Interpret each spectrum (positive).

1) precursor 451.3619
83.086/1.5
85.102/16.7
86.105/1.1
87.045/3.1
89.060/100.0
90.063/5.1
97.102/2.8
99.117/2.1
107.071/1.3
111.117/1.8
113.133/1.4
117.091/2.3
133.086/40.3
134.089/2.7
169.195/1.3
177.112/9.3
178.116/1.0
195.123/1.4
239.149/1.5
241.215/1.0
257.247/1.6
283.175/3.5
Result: The ion is C24H51O7+. Class: Organooxygen compounds. (p = 1.00). Retention time: 329 s.
Peak assignments: 85.102 = C6H13+

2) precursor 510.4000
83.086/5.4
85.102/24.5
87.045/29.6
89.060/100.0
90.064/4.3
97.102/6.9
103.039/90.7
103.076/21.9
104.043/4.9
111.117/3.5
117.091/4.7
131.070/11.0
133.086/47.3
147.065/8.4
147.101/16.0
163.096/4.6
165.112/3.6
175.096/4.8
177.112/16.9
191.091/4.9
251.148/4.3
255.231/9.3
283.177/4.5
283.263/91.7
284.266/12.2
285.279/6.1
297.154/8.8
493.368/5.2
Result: C26H56NO8+; most likely C26H52O8 as [M+NH4]+. No structure assigned. (p = 0.93). Retention time: 341 s.
Peak assignments: 297.154 = C12H25O8+; 285.279 = C18H37O2+; 283.177 = C12H27O7+; 255.231 = C16H31O2+; 251.148 = C11H23O6+; 191.091 = C8H15O5+; 175.096 = C8H15O4+; 163.096 = C7H15O4+; 147.101 = C7H15O3+; 147.065 = C6H11O4+; 131.070 = C6H11O3+; 117.091 = C6H13O2+; 103.076 = C5H11O2+; 103.039 = C4H7O3+; 97.102 = C7H13+; 89.060 = C4H9O2+; 87.045 = C4H7O2+; 85.102 = C6H13+; 83.086 = C6H11+
Possible structures for C26H52O8 [M+NH4]+ (probability): CCCCCCCCCCCCCCOCCOCCOCCOCCOCCOCC(=O)O 0.13; none of these 0.87

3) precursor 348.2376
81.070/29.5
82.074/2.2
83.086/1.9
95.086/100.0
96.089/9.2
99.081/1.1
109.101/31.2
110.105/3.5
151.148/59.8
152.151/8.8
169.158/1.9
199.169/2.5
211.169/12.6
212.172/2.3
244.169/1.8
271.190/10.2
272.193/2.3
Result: C17H34NO6+; most likely C17H30O6 as [M+NH4]+. No structure assigned. (p = 0.99). Retention time: 304 s.
Peak assignments: 271.190 = C15H27O4+ loss of C2H7NO2; 211.169 = C13H23O2+ loss of C4H11NO4; 151.148 = C11H19+ loss of C6H15NO6; 109.101 = C8H13+; 95.086 = C7H11+; 81.070 = C6H9+
Possible structures for C17H30O6 [M+NH4]+ (probability): (3,7-diacetyloxy-2,8-dimethylnonan-5-yl) acetate, CC(=O)OC(CC(OC(C)=O)C(C)C)CC(OC(C)=O)C(C)C 0.11; 2,2-bis(acetyloxymethyl)nonyl acetate, CCCCCCCC(COC(C)=O)(COC(C)=O)COC(C)=O 0.04; none of these 0.85

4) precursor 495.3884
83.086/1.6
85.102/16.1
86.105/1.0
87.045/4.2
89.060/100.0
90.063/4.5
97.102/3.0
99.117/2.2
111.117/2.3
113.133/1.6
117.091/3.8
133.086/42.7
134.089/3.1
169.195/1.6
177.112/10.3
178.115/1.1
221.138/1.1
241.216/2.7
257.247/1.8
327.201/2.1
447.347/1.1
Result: The ion is C26H55O8+. Class: Organooxygen compounds. (p = 0.99). Retention time: 328 s.
Peak assignments: 89.060 = C4H9O2+; 87.045 = C4H7O2+; 85.102 = C6H13+

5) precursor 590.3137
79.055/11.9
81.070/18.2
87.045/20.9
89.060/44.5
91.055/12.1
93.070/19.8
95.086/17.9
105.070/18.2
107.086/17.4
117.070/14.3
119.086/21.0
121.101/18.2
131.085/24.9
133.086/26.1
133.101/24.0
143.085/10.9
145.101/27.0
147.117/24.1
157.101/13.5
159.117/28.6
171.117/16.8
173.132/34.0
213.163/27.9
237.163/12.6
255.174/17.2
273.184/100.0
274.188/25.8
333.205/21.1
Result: C28H48NO12+; most likely C28H44O12 as [M+NH4]+. No structure assigned. (p = 0.97). Retention time: 302 s.
Peak assignments: 333.205 = C20H29O4+; 273.184 = C18H25O2+; 255.174 = C18H23O+; 237.163 = C18H21+; 213.163 = C16H21+; 173.132 = C13H17+; 171.117 = C13H15+; 159.117 = C12H15+; 157.101 = C12H13+; 147.117 = C11H15+; 145.101 = C11H13+; 143.085 = C11H11+; 131.085 = C10H11+; 121.101 = C9H13+; 119.086 = C9H11+; 117.070 = C9H9+; 107.086 = C8H11+; 105.070 = C8H9+; 95.086 = C7H11+; 93.070 = C7H9+; 91.055 = C7H7+; 89.060 = C4H9O2+; 87.045 = C4H7O2+; 81.070 = C6H9+; 79.055 = C6H7+

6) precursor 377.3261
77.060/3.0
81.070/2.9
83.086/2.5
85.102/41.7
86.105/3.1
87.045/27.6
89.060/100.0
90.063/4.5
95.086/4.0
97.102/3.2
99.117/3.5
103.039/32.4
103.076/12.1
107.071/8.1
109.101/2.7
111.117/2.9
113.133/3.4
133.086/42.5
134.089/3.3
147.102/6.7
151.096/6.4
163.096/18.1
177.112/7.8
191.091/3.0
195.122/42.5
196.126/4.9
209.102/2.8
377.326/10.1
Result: C21H45O5+; most likely C21H44O5 as [M+H]+. No structure assigned. Class: Organooxygen compounds. (p = 0.96). Retention time: 328 s.
Peak assignments: 377.326 = C21H45O5+ (precursor); 195.122 = C8H19O5+ loss of C13H26; 163.096 = C7H15O4+; 151.096 = C6H15O4+; 147.102 = C7H15O3+; 107.071 = C4H11O3+; 103.076 = C5H11O2+; 103.039 = C4H7O3+; 87.045 = C4H7O2+; 85.102 = C6H13+
Possible structures for C21H44O5 [M+H]+ (probability): 2-[2-[2-(2-tridecoxyethoxy)ethoxy]ethoxy]ethanol, CCCCCCCCCCCCCOCCOCCOCCOCCO 0.43; 2-[2-[2-[2-(11-methyldodecoxy)ethoxy]ethoxy]ethoxy]ethanol, CC(C)CCCCCCCCCCOCCOCCOCCOCCO 0.05; none of these 0.52

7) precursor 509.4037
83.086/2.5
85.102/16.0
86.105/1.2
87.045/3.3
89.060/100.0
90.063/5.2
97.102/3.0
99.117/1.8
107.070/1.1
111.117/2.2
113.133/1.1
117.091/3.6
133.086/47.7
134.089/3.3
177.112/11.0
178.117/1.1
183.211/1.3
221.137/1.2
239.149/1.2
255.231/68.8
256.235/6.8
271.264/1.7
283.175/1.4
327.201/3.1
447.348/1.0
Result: C27H57O8+; most likely C27H56O8 as [M+H]+. No structure assigned. Class: Organooxygen compounds. (p = 0.93). Retention time: 336 s.
Peak assignments: 255.231 = C16H31O2+; 85.102 = C6H13+
Possible structures for C27H56O8 [M+H]+ (probability): CCCCCCCCCCCCCOCCOCCOCCOCCOCCOCCOCCO 0.11; CC(C)CCCCCCCCCCOCCOCCOCCOCCOCCOCCOCCO 0.05; none of these 0.84

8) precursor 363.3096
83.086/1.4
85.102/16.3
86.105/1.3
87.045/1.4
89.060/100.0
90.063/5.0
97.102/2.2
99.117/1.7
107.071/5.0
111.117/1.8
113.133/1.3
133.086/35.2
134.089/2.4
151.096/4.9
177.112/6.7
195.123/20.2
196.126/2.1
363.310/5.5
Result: The ion is C20H43O5+. Class: Organooxygen compounds. (p = 1.00). Retention time: 330 s.
Peak assignments: 363.310 = C20H43O5+ (precursor); 195.123 = C8H19O5+ loss of C12H24; 151.096 = C6H15O4+; 107.071 = C4H11O3+; 85.102 = C6H13+

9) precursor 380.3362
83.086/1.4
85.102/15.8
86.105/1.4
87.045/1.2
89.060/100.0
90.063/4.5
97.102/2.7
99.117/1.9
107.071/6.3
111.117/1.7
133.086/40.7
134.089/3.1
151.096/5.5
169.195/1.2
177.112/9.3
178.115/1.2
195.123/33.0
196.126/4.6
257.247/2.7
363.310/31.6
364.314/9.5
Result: The ion is C20H46NO5+. This ion alone may not settle the call. (p = 0.91). Retention time: 330 s.
Peak assignments: 363.310 = C20H43O5+ loss of NH3; 195.123 = C8H19O5+ loss of C12H27N; 151.096 = C6H15O4+; 107.071 = C4H11O3+; 85.102 = C6H13+

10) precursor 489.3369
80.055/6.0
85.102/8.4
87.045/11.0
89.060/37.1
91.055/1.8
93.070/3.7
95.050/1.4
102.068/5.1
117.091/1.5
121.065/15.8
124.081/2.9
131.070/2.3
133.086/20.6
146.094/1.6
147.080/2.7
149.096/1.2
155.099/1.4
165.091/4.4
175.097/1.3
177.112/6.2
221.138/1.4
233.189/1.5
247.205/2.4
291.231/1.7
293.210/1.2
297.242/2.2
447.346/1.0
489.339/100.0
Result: C24H50NaO8+; most likely C24H50O8 as [M+Na]+. No structure assigned. Class: Organooxygen compounds. This ion alone may not settle the call. (p = 0.91). Retention time: 311 s.
Peak assignments: 489.339 = C24H50NaO8+ (precursor); 297.242 = C16H34NaO3+ loss of C8H16O5; 165.091 = C10H13O2+; 147.080 = C10H11O+; 131.070 = C6H11O3+; 121.065 = C8H9O+; 117.091 = C6H13O2+; 93.070 = C7H9+; 91.055 = C7H7+; 89.060 = C4H9O2+; 87.045 = C4H7O2+; 85.102 = C6H13+

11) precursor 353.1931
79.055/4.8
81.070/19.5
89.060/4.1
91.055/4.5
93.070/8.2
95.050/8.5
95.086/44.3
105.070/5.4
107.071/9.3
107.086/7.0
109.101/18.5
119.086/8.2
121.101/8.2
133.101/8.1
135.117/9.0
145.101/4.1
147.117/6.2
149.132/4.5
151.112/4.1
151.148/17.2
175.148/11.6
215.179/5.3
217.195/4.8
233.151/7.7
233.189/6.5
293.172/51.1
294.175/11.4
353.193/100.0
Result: C17H30NaO6+; most likely C17H30O6 as [M+Na]+. No structure assigned. (p = 0.95). Retention time: 305 s.
Peak assignments: 353.193 = C17H30NaO6+ (precursor); 293.172 = C15H26NaO4+ loss of C2H4O2; 233.151 = C13H22NaO2+ loss of C4H8O4; 151.148 = C11H19+; 151.112 = C10H15O+; 149.132 = C11H17+; 147.117 = C11H15+; 145.101 = C11H13+; 135.117 = C10H15+; 121.101 = C9H13+; 119.086 = C9H11+; 109.101 = C8H13+; 107.086 = C8H11+; 107.071 = C4H11O3+; 105.070 = C8H9+; 95.086 = C7H11+; 95.050 = C6H7O+; 93.070 = C7H9+; 91.055 = C7H7+; 89.060 = C4H9O2+; 81.070 = C6H9+; 79.055 = C6H7+

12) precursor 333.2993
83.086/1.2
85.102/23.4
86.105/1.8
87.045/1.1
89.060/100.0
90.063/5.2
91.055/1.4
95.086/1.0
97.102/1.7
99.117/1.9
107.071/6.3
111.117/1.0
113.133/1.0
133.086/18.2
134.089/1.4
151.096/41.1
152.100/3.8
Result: The ion is C19H41O4+. Class: Organooxygen compounds. (p = 1.00). Retention time: 335 s.
Peak assignments: 151.096 = C6H15O4+ loss of C13H26; 107.071 = C4H11O3+; 85.102 = C6H13+

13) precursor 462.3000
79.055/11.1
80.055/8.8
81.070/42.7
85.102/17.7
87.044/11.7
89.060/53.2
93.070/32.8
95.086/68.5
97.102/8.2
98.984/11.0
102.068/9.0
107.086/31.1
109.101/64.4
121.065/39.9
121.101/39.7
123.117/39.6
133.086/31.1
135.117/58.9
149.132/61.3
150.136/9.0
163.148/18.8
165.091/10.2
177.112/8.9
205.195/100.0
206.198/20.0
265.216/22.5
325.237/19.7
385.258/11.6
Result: C23H44NO8+; most likely C23H40O8 as [M+NH4]+. No structure assigned. Class: Carboxylic acids and derivatives. (p = 0.94). Retention time: 319 s.
Peak assignments: 385.258 = C21H37O6+ loss of C2H7NO2; 325.237 = C19H33O4+ loss of C4H11NO4; 265.216 = C17H29O2+ loss of C6H15NO6; 205.195 = C15H25+; 165.091 = C10H13O2+; 163.148 = C12H19+; 149.132 = C11H17+; 135.117 = C10H15+; 123.117 = C9H15+; 121.101 = C9H13+; 121.065 = C8H9O+; 109.101 = C8H13+; 107.086 = C8H11+; 97.102 = C7H13+; 95.086 = C7H11+; 93.070 = C7H9+; 89.060 = C4H9O2+; 87.044 = C4H7O2+; 85.102 = C6H13+; 81.070 = C6H9+; 79.055 = C6H7+

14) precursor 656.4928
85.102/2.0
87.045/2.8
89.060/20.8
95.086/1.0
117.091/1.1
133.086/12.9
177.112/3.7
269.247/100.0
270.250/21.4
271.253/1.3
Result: C33H70NO11+; most likely C33H66O11 as [M+NH4]+. No structure assigned. Class: Fatty Acyls. (p = 0.91). Retention time: 339 s.
Peak assignments: 269.247 = C17H33O2+; 89.060 = C4H9O2+
Possible structures for C33H66O11 [M+NH4]+ (probability): CCCCCCCCCCCCCCC(=O)OCCOCCOCCOCCOCCOCCOCCOCCOCCO (in silico) 0.16; CC(C)CCCCCCCCCCCC(=O)OCCOCCOCCOCCOCCOCCOCCOCCOCCO (in silico) 0.03; none of these 0.81

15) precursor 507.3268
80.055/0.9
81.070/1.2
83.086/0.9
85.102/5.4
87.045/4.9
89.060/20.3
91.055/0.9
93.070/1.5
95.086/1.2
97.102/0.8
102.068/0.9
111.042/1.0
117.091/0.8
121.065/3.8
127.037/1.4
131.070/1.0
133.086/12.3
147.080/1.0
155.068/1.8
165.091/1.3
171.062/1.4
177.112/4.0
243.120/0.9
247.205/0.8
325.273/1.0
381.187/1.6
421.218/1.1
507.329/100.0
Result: C27H48NaO7+; most likely C27H48O7 as [M+Na]+. No structure assigned. Class: Benzene and substituted derivatives. This ion alone may not settle the call. (p = 0.90). Retention time: 325 s.
Peak assignments: 507.329 = C27H48NaO7+ (precursor); 421.218 = C21H34NaO7+ loss of C6H14; 381.187 = C18H30NaO7+ loss of C9H18; 243.120 = C10H20NaO5+; 171.062 = C6H12NaO4+; 165.091 = C10H13O2+; 155.068 = C6H12NaO3+; 147.080 = C10H11O+; 131.070 = C6H11O3+; 127.037 = C4H8NaO3+; 121.065 = C8H9O+; 111.042 = C4H8NaO2+; 97.102 = C7H13+; 95.086 = C7H11+; 93.070 = C7H9+; 91.055 = C7H7+; 87.045 = C4H7O2+; 85.102 = C6H13+; 83.086 = C6H11+; 81.070 = C6H9+

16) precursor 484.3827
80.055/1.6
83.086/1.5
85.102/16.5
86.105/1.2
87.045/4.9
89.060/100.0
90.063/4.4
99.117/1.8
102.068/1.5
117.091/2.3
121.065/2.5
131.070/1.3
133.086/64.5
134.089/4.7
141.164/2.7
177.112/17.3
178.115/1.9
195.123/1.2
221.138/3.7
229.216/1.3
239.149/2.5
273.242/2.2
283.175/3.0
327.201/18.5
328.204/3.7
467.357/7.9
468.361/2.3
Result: C24H54NO8+; most likely C24H50O8 as [M+NH4]+. No structure assigned. Class: Organooxygen compounds. (p = 0.98). Retention time: 310 s.
Peak assignments: 467.357 = C24H51O8+ loss of NH3; 327.201 = C14H31O8+ loss of C10H23N; 89.060 = C4H9O2+; 87.045 = C4H7O2+; 85.102 = C6H13+
Possible structures for C24H50O8 [M+NH4]+ (probability): CCCCCCCCCCOCCOCCOCCOCCOCCOCCOCCO 0.50; none of these 0.50

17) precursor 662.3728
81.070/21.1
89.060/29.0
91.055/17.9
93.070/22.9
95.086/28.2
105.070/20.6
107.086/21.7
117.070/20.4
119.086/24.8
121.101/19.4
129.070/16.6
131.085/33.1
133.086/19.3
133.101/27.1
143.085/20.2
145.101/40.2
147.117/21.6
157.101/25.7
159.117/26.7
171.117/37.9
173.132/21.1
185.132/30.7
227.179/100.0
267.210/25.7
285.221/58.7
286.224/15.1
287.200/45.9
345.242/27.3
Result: C32H56NO13+; most likely C32H52O13 as [M+NH4]+. No structure assigned. (p = 0.90). Retention time: 305 s.
Peak assignments: 345.242 = C22H33O3+; 287.200 = C19H27O2+; 285.221 = C20H29O+; 267.210 = C20H27+; 227.179 = C17H23+; 185.132 = C14H17+; 173.132 = C13H17+; 171.117 = C13H15+; 159.117 = C12H15+; 157.101 = C12H13+; 147.117 = C11H15+; 145.101 = C11H13+; 143.085 = C11H11+; 131.085 = C10H11+; 129.070 = C10H9+; 121.101 = C9H13+; 119.086 = C9H11+; 117.070 = C9H9+; 107.086 = C8H11+; 105.070 = C8H9+; 95.086 = C7H11+; 93.070 = C7H9+; 91.055 = C7H7+; 89.060 = C4H9O2+; 81.070 = C6H9+

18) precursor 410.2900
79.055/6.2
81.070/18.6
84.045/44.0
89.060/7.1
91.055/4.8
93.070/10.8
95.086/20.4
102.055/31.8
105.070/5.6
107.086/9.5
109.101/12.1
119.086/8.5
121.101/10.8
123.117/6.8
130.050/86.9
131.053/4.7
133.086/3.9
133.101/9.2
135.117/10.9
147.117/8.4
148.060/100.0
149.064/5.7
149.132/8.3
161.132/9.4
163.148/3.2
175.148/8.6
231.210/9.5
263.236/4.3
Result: C23H40NO5+; most likely C23H39NO5 as [M+H]+. No structure assigned. Class: Carboxylic acids and derivatives. (p = 0.97). Retention time: 319 s.
Peak assignments: 263.236 = C18H31O+ loss of C5H9NO4; 231.210 = C17H27+ loss of C6H13NO5; 175.148 = C13H19+; 161.132 = C12H17+; 149.132 = C11H17+; 148.060 = C5H10NO4+; 147.117 = C11H15+; 135.117 = C10H15+; 130.050 = C5H8NO3+; 123.117 = C9H15+; 121.101 = C9H13+; 119.086 = C9H11+; 109.101 = C8H13+; 107.086 = C8H11+; 105.070 = C8H9+; 102.055 = C4H8NO2+; 95.086 = C7H11+; 93.070 = C7H9+; 91.055 = C7H7+; 84.045 = C4H6NO+; 81.070 = C6H9+; 79.055 = C6H7+

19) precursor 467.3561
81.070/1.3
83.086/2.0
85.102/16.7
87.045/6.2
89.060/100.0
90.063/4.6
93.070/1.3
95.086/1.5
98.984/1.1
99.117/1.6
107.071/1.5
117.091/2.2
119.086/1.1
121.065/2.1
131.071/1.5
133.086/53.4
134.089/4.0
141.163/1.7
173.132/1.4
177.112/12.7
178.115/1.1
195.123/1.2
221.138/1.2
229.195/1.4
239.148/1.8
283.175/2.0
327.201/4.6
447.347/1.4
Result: C24H51O8+; most likely C24H50O8 as [M+H]+. No structure assigned. Class: Organooxygen compounds. (p = 0.99). Retention time: 311 s.
Peak assignments: 327.201 = C14H31O8+ loss of C10H20; 89.060 = C4H9O2+; 87.045 = C4H7O2+; 85.102 = C6H13+
Possible structures for C24H50O8 [M+H]+ (probability): CCCCCCCCCCOCCOCCOCCOCCOCCOCCOCCO 0.47; none of these 0.53

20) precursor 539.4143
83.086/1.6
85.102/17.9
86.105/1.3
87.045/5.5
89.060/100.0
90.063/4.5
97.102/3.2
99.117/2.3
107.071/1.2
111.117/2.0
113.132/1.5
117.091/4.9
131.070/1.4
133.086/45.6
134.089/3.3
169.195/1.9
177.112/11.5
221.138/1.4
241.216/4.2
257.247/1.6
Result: The ion is C28H59O9+. Class: Organooxygen compounds. (p = 0.95). Retention time: 327 s.
Peak assignments: 241.216 = C15H29O2+; 117.091 = C6H13O2+; 89.060 = C4H9O2+; 87.045 = C4H7O2+; 85.102 = C6H13+

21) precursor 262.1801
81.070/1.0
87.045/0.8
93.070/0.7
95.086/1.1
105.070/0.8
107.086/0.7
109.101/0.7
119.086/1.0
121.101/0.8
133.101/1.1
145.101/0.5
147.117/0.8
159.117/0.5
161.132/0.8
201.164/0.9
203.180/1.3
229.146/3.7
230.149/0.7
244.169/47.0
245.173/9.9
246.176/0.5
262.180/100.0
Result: C16H24NO2+; most likely C16H23NO2 as [M+H]+. No structure assigned. (p = 0.87). Retention time: 305 s.
Peak assignments: 262.180 = C16H24NO2+ (precursor); 244.169 = C16H22NO+ loss of H2O

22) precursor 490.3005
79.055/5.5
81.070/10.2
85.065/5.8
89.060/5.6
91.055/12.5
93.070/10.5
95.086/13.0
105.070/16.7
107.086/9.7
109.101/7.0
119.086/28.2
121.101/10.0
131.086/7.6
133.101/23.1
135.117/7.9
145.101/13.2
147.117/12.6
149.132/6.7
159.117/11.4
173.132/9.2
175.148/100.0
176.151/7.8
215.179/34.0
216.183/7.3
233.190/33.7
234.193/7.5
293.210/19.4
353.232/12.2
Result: C24H44NO9+; most likely C24H40O9 as [M+NH4]+. No structure assigned. (p = 0.95). Retention time: 304 s.
Peak assignments: 353.232 = C20H33O5+ loss of C4H11NO4; 293.210 = C18H29O3+ loss of C6H15NO6; 233.190 = C16H25O+; 215.179 = C16H23+; 175.148 = C13H19+; 173.132 = C13H17+; 159.117 = C12H15+; 149.132 = C11H17+; 147.117 = C11H15+; 145.101 = C11H13+; 135.117 = C10H15+; 131.086 = C10H11+; 121.101 = C9H13+; 119.086 = C9H11+; 109.101 = C8H13+; 107.086 = C8H11+; 105.070 = C8H9+; 95.086 = C7H11+; 93.070 = C7H9+; 91.055 = C7H7+; 89.060 = C4H9O2+; 85.065 = C5H9O+; 81.070 = C6H9+; 79.055 = C6H7+

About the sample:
Organism: Homo sapiens
MS platform: Q Exactive
Preparation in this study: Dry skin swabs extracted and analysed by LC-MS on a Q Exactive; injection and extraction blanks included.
Sample metadata: material: skin swab, left hip (dry swab); clinical group: post rupture; time: 6 days since placement
Study: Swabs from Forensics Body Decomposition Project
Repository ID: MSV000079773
